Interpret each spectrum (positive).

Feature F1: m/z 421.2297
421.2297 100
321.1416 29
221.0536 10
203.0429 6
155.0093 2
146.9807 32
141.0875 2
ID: Ion C18H39NaO7P+, likely [M+Na]+ of C18H39O7P; structure open. Estimated probability 1.00. Elutes at 5.2 min.
Chance of each structure for C18H39O7P [M+Na]+: Tri(butoxyethyl)phosphate, CCCCOCCOP(=O)(OCCOCCCC)OCCOCCCC 0.17; not listed 0.83

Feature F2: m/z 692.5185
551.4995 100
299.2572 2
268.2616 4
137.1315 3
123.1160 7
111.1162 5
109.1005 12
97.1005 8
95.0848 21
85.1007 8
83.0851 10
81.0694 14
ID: phosphatidylethanolamine; PE 32:0; C37H74NO8P; [M+H]+. Elutes at 5.2 min.

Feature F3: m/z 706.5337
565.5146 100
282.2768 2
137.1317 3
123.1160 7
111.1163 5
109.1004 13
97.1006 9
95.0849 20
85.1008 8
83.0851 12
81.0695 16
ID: Level 3: PE 33:0 | C38H76NO8P | [M+H]+. Sum composition; the individual chains are not resolved. Elutes at 5.2 min.

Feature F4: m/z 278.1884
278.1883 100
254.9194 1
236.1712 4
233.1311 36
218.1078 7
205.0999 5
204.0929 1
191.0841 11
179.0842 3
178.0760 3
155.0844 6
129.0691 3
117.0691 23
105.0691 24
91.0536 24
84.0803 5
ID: Neutral formula C20H23N ([M+H]+); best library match Amitriptyline, SMILES CN(C)CCC=C1c2ccccc2CCc2ccccc21. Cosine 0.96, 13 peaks. Elutes at 5.2 min.

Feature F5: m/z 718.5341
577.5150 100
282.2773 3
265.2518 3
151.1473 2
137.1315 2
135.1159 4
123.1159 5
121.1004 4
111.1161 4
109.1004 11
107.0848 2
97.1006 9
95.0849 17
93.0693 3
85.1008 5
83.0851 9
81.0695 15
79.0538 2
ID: [M+H]+ of PE 34:1, C39H76NO8P (rule-based lipid annotation). Only the total of carbons and double bonds is known. Elutes at 5.2 min.

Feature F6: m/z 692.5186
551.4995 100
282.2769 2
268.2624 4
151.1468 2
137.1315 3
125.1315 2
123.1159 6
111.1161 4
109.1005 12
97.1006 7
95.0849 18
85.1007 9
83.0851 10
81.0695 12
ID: phosphatidylethanolamine; PE 32:0; C37H74NO8P; [M+H]+. Elutes at 5.3 min.

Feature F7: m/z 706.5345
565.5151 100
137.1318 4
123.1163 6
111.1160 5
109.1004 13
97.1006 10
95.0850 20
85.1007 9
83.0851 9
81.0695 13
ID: phosphatidylethanolamine; PE 33:0; C38H76NO8P; [M+H]+. Elutes at 5.3 min.

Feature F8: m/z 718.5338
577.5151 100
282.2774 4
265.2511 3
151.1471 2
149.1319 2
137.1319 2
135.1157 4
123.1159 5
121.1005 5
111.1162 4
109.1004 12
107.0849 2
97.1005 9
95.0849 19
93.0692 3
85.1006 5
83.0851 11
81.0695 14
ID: Level 3: PE 34:1 | C39H76NO8P | [M+H]+. Elutes at 5.3 min.

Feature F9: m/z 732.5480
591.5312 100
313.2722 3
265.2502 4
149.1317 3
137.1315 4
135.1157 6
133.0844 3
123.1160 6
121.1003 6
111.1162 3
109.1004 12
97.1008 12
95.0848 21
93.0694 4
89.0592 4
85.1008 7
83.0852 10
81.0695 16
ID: Lipid: PE 35:1 (C40H78NO8P, [M+H]+). Elutes at 5.3 min.

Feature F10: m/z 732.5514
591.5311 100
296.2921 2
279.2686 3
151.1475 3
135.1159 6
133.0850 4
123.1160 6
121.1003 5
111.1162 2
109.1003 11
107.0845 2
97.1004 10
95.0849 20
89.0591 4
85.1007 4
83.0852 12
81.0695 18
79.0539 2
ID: phosphatidylethanolamine; PE 35:1; C40H78NO8P; [M+H]+. Elutes at 5.3 min.

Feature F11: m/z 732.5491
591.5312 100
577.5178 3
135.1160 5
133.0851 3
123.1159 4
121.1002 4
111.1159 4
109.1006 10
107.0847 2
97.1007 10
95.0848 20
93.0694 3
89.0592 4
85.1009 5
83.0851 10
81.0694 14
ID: Lipid: PE 35:1 (C40H78NO8P, [M+H]+). Elutes at 5.3 min.

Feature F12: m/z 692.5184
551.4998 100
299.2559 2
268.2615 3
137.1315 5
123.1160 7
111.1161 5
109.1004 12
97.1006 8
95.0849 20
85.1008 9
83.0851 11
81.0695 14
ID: Lipid: PE 32:0 (C37H74NO8P, [M+H]+). Elutes at 5.3 min.

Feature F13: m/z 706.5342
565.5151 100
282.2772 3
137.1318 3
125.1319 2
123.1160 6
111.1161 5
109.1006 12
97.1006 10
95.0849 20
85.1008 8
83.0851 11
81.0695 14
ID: phosphatidylethanolamine; PE 33:0; C38H76NO8P; [M+H]+. Elutes at 5.4 min.

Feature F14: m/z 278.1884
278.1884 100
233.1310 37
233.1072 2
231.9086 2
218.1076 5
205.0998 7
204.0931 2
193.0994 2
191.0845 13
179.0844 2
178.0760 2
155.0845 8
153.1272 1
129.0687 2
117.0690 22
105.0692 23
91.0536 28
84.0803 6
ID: Amitriptyline, C20H23N, [M+H]+, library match (level 2). SMILES CN(C)CCC=C1c2ccccc2CCc2ccccc21. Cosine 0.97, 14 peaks. Elutes at 5.4 min.

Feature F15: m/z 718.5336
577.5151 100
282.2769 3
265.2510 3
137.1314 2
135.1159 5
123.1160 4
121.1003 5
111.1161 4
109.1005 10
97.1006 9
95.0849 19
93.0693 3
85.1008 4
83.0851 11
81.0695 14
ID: Lipid: PE 34:1 (C39H76NO8P, [M+H]+). Elutes at 5.4 min.

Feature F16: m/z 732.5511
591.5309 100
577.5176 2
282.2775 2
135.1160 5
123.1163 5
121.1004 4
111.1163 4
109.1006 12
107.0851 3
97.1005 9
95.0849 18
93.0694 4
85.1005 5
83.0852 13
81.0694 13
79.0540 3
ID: PE 35:1, C40H78NO8P, [M+H]+; phosphatidylethanolamine by its class-specific fragments. Elutes at 5.4 min.

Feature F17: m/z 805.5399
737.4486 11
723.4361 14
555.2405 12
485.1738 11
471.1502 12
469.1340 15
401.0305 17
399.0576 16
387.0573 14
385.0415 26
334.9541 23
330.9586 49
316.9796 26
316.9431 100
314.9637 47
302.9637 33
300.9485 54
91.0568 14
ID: Unknown. Elutes at 5.5 min.

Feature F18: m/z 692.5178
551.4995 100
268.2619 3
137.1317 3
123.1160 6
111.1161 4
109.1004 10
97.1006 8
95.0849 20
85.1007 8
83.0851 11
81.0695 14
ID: Fragments are those of a phosphatidylethanolamine. Mass fits PE 32:0, C37H74NO8P, as [M+H]+. Elutes at 5.5 min.

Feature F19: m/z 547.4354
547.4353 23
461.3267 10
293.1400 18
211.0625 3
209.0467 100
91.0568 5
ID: Best formula C31H62O5S as [M+H]+; not identified further. Elutes at 5.6 min.

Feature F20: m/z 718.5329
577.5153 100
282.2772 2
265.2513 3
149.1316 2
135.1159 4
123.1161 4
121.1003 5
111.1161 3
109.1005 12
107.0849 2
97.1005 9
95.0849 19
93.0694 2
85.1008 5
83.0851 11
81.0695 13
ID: [M+H]+ of PE 34:1, C39H76NO8P (rule-based lipid annotation). Elutes at 5.6 min.

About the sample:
Instrument: Q Exactive
Sample metadata: run type: pooled QC
Study: Bacterized roots 3 (missing samples)
